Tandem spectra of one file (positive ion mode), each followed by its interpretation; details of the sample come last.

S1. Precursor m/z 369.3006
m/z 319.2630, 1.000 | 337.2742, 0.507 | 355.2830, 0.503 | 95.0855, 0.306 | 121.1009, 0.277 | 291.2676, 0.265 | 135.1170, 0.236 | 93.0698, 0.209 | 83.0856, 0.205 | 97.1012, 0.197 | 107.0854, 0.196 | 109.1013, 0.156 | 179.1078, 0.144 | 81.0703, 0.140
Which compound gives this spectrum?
Ion C22H41O4+, likely [M+H]+ of C22H40O4; structure open. (p = 0.82). It comes off at 11.3 min.
Assigned peaks: 355.2830 C21H39O4+ (CH2 lost); 337.2742 C21H37O3+ (CH4O lost); 319.2630 C21H35O2+ (CH6O2 lost); 291.2676 C20H35O+ (C2H6O3 lost); 135.1170 C10H15+; 121.1009 C9H13+; 109.1013 C8H13+; 107.0854 C8H11+; 97.1012 C7H13+; 95.0855 C7H11+; 93.0698 C7H9+; 83.0856 C6H11+; 81.0703 C6H9+

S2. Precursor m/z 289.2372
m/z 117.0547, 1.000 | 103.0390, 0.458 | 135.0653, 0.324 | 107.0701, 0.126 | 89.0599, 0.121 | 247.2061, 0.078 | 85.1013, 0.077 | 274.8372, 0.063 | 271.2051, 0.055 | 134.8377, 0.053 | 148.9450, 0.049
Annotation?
Ion C16H33O4+, likely [M+H]+ of C16H32O4; structure open. (p = 0.95). It comes off at 11.1 min.
Assigned peaks: 135.0653 C5H11O4+; 117.0547 C5H9O3+; 107.0701 C4H11O3+; 103.0390 C4H7O3+; 85.1013 C6H13+

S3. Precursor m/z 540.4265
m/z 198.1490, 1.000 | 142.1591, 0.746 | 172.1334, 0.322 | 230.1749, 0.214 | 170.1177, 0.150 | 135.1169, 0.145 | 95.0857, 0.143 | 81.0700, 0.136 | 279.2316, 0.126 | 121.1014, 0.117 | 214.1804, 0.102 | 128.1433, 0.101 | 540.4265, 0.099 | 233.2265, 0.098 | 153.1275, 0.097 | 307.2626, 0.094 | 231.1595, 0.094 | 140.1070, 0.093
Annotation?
Ion formula C31H58NO6+; adduct and structure open. (p = 0.98). It comes off at 11.0 min.
Assigned peaks: 540.4265 C31H58NO6+ precursor; 307.2626 C20H35O2+; 279.2316 C18H31O2+; 233.2265 C17H29+; 231.1595 C12H23O4+; 230.1749 C12H24NO3+; 214.1804 C12H24NO2+; 198.1490 C11H20NO2+; 172.1334 C9H18NO2+; 170.1177 C9H16NO2+; 153.1275 C10H17O+; 142.1591 C9H20N+; 140.1070 C8H14NO+; 135.1169 C10H15+; 128.1433 C8H18N+; 121.1014 C9H13+; 95.0857 C7H11+; 81.0700 C6H9+

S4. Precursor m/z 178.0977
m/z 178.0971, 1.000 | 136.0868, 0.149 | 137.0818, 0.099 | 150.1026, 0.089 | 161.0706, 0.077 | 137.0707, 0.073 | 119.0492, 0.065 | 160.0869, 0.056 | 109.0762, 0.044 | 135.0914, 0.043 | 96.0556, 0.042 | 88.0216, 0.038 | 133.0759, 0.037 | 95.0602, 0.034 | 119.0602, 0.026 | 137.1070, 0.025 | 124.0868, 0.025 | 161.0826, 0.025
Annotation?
Ion formula C9H12N3O+; adduct and structure open. (p = 0.99). It comes off at 12.9 min.
Assigned peaks: 178.0971 C9H12N3O+ precursor; 161.0706 C9H9N2O+ (NH3 lost); 160.0869 C9H10N3+ (H2O lost); 150.1026 C8H12N3+ (CO lost); 137.0707 C7H9N2O+ (C2H3N lost); 136.0868 C7H10N3+ (C2H2O lost); 135.0914 C8H11N2+ (HNCO lost); 133.0759 C8H9N2+ (CH3NO lost); 124.0868 C6H10N3+ (C3H2O lost); 119.0602 C7H7N2+ (C2H5NO lost); 119.0492 C8H7O+ (CH5N3 lost); 109.0762 C6H9N2+ (C3H3NO lost); 96.0556 C4H6N3+ (C5H6O lost); 95.0602 C5H7N2+ (C4H5NO lost)

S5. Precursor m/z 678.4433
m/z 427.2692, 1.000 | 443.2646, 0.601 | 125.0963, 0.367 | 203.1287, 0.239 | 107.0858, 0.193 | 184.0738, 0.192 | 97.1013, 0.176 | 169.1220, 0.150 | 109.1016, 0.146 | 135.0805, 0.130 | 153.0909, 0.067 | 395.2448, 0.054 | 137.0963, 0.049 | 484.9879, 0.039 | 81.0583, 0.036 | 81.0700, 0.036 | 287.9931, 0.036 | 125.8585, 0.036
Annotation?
Ion C34H64NO12+, likely [M+NH4]+ of C34H60O12; structure open. (p = 0.94). It comes off at 11.0 min.
Possible structures for C34H60O12 [M+NH4]+ (probability): COC(=O)CCCCCCCC(=O)OCC(COC(=O)CCCCCCCC(OC)OC)OC(=O)CCCCCCCC(=O)OC (in silico) 18%; other 82%
Assigned peaks: 443.2646 C23H39O8+; 427.2692 C23H39O7+; 203.1287 C10H19O4+; 184.0738 C9H12O4+•; 169.1220 C10H17O2+; 153.0909 C9H13O2+; 137.0963 C9H13O+; 135.0805 C9H11O+; 125.0963 C8H13O+; 109.1016 C8H13+; 107.0858 C8H11+; 97.1013 C7H13+

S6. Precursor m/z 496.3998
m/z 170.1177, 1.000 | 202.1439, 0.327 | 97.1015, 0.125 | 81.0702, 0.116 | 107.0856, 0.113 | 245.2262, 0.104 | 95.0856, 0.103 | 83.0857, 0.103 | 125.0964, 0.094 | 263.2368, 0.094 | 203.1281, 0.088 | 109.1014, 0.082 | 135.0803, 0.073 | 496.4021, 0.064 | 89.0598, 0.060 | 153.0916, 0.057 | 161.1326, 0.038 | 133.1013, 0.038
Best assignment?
Ion formula C29H54NO5+; adduct and structure open. (p = 0.98). It comes off at 11.2 min.
Assigned peaks: 496.4021 C29H54NO5+ precursor; 263.2368 C18H31O+; 245.2262 C18H29+; 203.1281 C10H19O4+; 202.1439 C10H20NO3+; 170.1177 C9H16NO2+; 153.0916 C9H13O2+; 135.0803 C9H11O+; 125.0964 C8H13O+; 109.1014 C8H13+; 107.0856 C8H11+; 97.1015 C7H13+; 95.0856 C7H11+; 83.0857 C6H11+; 81.0702 C6H9+

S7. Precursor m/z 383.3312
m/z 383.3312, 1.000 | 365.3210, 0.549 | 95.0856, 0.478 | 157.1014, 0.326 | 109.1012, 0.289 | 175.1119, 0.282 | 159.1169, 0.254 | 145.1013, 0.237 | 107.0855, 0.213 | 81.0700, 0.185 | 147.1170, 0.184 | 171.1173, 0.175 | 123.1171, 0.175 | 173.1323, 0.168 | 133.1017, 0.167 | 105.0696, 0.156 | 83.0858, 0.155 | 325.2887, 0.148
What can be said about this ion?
Ion formula C27H43O+; adduct and structure open. (p = 1.00). It comes off at 12.1 min.
Assigned peaks: 383.3312 C27H43O+ precursor; 365.3210 C27H41+ (H2O lost); 325.2887 C24H37+ (C3H6O lost); 175.1119 C12H15O+; 173.1323 C13H17+; 171.1173 C13H15+; 159.1169 C12H15+; 157.1014 C12H13+; 147.1170 C11H15+; 145.1013 C11H13+; 133.1017 C10H13+; 123.1171 C9H15+; 109.1012 C8H13+; 107.0855 C8H11+; 105.0696 C8H9+; 95.0856 C7H11+; 83.0858 C6H11+; 81.0700 C6H9+

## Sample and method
Source given for the study: environmental samples
Acquired on: Q Exactive
Material: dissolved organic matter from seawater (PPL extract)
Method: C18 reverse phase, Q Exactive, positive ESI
Extract: solid phase extraction (PPL), methanol
Dataset: Lab ETNP 2017 and 2018
Tags: DOM, marine metabolomes
MassIVE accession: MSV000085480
